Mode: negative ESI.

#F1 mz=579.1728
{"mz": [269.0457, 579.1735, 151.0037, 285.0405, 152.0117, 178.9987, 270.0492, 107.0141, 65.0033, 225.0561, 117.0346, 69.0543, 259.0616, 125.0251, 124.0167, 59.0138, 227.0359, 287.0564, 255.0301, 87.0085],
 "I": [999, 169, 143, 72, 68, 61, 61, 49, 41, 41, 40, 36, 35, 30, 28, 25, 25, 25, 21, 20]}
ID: Likely formula C27H32O14 ([M-H]-, ion C27H31O14-). (p = 1.00). Energy setting: 27.5.
Peak formulas, by exact mass: 579.1735 precursor | 285.0405 C15H9O6- | 269.0457 C15H9O5- | 225.0561 C14H9O3- | 117.0346 C8H5O- | 65.0033 C4HO-

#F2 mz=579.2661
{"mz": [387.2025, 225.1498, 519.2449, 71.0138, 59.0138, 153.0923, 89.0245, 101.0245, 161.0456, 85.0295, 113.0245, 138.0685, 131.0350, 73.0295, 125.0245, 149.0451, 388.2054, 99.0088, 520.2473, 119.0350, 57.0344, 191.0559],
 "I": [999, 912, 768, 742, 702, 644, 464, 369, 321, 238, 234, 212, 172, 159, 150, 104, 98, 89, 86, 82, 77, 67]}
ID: Ion formula C26H43O14-; adduct and structure open. (p = 1.00). Energy setting: 27.5.
Peak formulas, by exact mass: 519.2449 C24H39O12- (C2H4O2 lost) | 387.2025 C19H31O8- | 225.1498 C13H21O3- | 191.0559 C7H11O6- | 161.0456 C6H9O5- | 153.0923 C9H13O2- | 149.0451 C5H9O5- | 138.0685 C8H10O2-• | 131.0350 C5H7O4- | 125.0245 C6H5O3- | 119.0350 C4H7O4- | 113.0245 C5H5O3- | 101.0245 C4H5O3- | 99.0088 C4H3O3- | 89.0245 C3H5O3- | 85.0295 C4H5O2- | 73.0295 C3H5O2- | 71.0138 C3H3O2- | 59.0138 C2H3O2- | 57.0344 C3H5O-

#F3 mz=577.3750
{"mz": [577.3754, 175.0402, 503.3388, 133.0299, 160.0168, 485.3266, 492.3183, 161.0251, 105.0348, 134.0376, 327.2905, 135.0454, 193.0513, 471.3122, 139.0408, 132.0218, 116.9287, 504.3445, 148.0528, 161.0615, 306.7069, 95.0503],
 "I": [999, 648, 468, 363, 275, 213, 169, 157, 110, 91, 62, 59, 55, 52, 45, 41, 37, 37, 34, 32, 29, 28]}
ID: Ion formula C33H53O8-; adduct and structure open. Class: Cinnamic acids and derivatives. (p = 1.00). Energy setting: 27.5.
Peak formulas, by exact mass: 577.3754 precursor | 503.3388 C30H47O6- (C3H6O2 lost) | 485.3266 C30H45O5- (C3H8O3 lost) | 471.3122 C29H43O5- | 327.2905 C20H39O3- | 193.0513 C10H9O4- | 175.0402 C10H7O3- | 161.0615 C10H9O2- | 161.0251 C9H5O3- | 139.0408 C7H7O3- | 135.0454 C8H7O2- | 134.0376 C8H6O2-• | 133.0299 C8H5O2- | 105.0348 C7H5O- | 95.0503 C6H7O-

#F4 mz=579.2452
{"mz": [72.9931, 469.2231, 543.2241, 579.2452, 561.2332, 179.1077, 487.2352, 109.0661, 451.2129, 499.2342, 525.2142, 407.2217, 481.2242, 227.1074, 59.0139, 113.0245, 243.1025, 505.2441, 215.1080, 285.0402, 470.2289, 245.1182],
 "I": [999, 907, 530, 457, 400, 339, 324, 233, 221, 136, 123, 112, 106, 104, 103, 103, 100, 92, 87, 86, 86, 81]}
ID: Likely formula C29H40O12 ([M-H]-, ion C29H39O12-). (p = 0.99). Energy setting: 27.5.
Peak formulas, by exact mass: 579.2452 precursor | 543.2241 C29H35O10- (2 H2O lost) | 525.2142 C29H33O9- (3 H2O lost) | 505.2441 C27H37O9- (C2H2O3 lost) | 499.2342 C28H35O8- (CH4O4 lost) | 487.2352 C27H35O8- (C2H4O4 lost) | 481.2242 C28H33O7- (CH6O5 lost) | 469.2231 C27H33O7- | 451.2129 C27H31O6- | 285.0402 C15H9O6- | 245.1182 C15H17O3- | 243.1025 C15H15O3- | 227.1074 C15H15O2- | 215.1080 C14H15O2- | 179.1077 C11H15O2- | 113.0245 C5H5O3- | 109.0661 C7H9O- | 72.9931 C2HO3- | 59.0139 C2H3O2-

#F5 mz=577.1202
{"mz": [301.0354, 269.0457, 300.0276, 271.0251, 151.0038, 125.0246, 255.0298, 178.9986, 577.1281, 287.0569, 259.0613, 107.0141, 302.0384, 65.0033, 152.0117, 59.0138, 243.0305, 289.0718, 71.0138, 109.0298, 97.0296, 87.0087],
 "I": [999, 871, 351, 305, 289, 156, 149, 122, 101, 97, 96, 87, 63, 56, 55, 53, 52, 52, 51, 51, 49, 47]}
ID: Likely formula C26H26O15 ([M-H]-, ion C26H25O15-). Class: Flavonoids. (p = 0.94). Energy setting: 27.5.
Peak formulas, by exact mass: 301.0354 C15H9O7- | 300.0276 C15H8O7-• | 289.0718 C15H13O6- | 287.0569 C15H11O6- | 269.0457 C15H9O5- | 259.0613 C14H11O5- | 243.0305 C13H7O5- | 125.0246 C6H5O3- | 109.0298 C6H5O2- | 97.0296 C5H5O2- | 87.0087 C3H3O3- | 71.0138 C3H3O2- | 65.0033 C4HO- | 59.0138 C2H3O2-

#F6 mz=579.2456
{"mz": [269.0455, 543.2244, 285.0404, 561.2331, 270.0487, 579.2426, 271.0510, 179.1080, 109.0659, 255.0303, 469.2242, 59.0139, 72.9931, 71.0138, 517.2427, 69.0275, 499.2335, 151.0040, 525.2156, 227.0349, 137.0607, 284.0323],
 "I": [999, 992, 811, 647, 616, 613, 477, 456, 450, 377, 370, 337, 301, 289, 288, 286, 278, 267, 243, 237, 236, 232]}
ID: Likely formula C29H40O12 ([M-H]-, ion C29H39O12-). (p = 0.99). Energy setting: 27.5.
Peak formulas, by exact mass: 579.2426 precursor | 543.2244 C29H35O10- (2 H2O lost) | 525.2156 C29H33O9- (3 H2O lost) | 499.2335 C28H35O8- (CH4O4 lost) | 469.2242 C27H33O7- | 285.0404 C15H9O6- | 284.0323 C15H8O6-• | 269.0455 C15H9O5- | 227.0349 C13H7O4- | 179.1080 C11H15O2- | 137.0607 C8H9O2- | 109.0659 C7H9O- | 72.9931 C2HO3- | 71.0138 C3H3O2- | 59.0139 C2H3O2-

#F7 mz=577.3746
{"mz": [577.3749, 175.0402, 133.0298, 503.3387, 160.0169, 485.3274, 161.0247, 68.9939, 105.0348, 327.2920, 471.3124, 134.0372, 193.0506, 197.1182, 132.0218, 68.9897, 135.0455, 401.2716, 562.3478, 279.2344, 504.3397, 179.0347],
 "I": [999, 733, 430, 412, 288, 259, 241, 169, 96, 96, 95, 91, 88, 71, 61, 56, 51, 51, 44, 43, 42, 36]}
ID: Ion formula C33H53O8-; adduct and structure open. (p = 1.00). Energy setting: 27.5.
Peak formulas, by exact mass: 577.3749 precursor | 503.3387 C30H47O6- (C3H6O2 lost) | 485.3274 C30H45O5- (C3H8O3 lost) | 471.3124 C29H43O5- | 401.2716 C25H37O4- | 327.2920 C20H39O3- | 279.2344 C18H31O2- | 197.1182 C11H17O3- | 193.0506 C10H9O4- | 179.0347 C9H7O4- | 175.0402 C10H7O3- | 161.0247 C9H5O3- | 135.0455 C8H7O2- | 134.0372 C8H6O2-• | 133.0298 C8H5O2- | 105.0348 C7H5O-

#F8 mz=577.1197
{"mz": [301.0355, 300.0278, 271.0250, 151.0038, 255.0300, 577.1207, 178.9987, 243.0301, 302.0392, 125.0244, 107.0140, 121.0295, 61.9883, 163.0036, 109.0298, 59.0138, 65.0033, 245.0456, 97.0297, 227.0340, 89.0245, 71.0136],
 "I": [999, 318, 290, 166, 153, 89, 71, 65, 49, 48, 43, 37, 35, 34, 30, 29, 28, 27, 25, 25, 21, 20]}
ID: Likely formula C26H26O15 ([M-H]-, ion C26H25O15-). (p = 0.94). Energy setting: 27.5.
Peak formulas, by exact mass: 577.1207 precursor | 301.0355 C15H9O7- | 300.0278 C15H8O7-• | 243.0301 C13H7O5- | 125.0244 C6H5O3-

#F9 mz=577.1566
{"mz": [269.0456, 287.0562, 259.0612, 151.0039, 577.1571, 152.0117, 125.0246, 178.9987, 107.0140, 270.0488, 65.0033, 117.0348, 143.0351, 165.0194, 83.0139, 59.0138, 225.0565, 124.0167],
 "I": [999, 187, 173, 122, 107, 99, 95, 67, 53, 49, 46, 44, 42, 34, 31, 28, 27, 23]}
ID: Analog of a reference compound (CC1OC(OCC2OC(Oc3cc(O)cc4c3C(=O)C(O)(Cc3ccc(O)cc3)O4)C(O)C(O)C2O)C(O)C(O)C1O); mass difference -18.0106, -H2O. Ion formula C27H29O14-. Treat the relationship as a lead only. Energy setting: 27.5.
Peak formulas, by exact mass: 577.1571 precursor | 287.0562 C15H11O6- | 269.0456 C15H9O5- | 259.0612 C14H11O5- | 225.0565 C14H9O3- | 165.0194 C8H5O4- | 125.0246 C6H5O3- | 83.0139 C4H3O2- | 65.0033 C4HO- | 59.0138 C2H3O2-

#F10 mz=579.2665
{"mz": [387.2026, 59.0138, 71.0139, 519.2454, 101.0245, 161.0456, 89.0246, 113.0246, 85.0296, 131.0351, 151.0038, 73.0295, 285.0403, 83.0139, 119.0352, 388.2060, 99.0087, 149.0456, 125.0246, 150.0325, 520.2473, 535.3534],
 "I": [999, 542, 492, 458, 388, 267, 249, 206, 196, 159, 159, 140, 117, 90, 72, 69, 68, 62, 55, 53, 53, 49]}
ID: Ion formula C26H43O14-; adduct and structure open. (p = 0.96). Energy setting: 27.5.
Peak formulas, by exact mass: 519.2454 C24H39O12- (C2H4O2 lost) | 387.2026 C19H31O8- | 285.0403 C15H9O6- | 161.0456 C6H9O5- | 149.0456 C5H9O5- | 131.0351 C5H7O4- | 125.0246 C6H5O3- | 119.0352 C4H7O4- | 113.0246 C5H5O3- | 101.0245 C4H5O3- | 99.0087 C4H3O3- | 89.0246 C3H5O3- | 85.0296 C4H5O2- | 83.0139 C4H3O2- | 73.0295 C3H5O2- | 71.0139 C3H3O2- | 59.0138 C2H3O2-

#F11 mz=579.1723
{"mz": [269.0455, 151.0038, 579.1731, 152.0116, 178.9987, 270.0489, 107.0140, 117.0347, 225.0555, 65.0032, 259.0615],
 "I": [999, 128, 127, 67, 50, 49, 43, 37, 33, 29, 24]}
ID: Likely formula C27H32O14 ([M-H]-, ion C27H31O14-). Class: Flavonoids. (p = 1.00). Energy setting: 27.5.
Peak formulas, by exact mass: 579.1731 precursor | 269.0455 C15H9O5-

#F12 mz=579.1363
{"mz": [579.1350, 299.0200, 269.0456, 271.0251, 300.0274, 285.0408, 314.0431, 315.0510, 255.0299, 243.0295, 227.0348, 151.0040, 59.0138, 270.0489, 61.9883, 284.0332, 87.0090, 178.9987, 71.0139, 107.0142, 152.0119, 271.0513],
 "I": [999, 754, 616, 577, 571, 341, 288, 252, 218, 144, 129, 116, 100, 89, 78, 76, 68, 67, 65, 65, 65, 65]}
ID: Ion formula C26H27O15-; adduct and structure open. (p = 0.99). Energy setting: 27.5.
Peak formulas, by exact mass: 579.1350 precursor | 315.0510 C16H11O7- | 314.0431 C16H10O7-• | 300.0274 C15H8O7-• | 285.0408 C15H9O6- | 284.0332 C15H8O6-• | 269.0456 C15H9O5- | 243.0295 C13H7O5- | 227.0348 C13H7O4- | 87.0090 C3H3O3- | 71.0139 C3H3O2- | 59.0138 C2H3O2-

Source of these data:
Organism listed for the study: Schisandra chinensis
Instrument: Q Exactive
Study: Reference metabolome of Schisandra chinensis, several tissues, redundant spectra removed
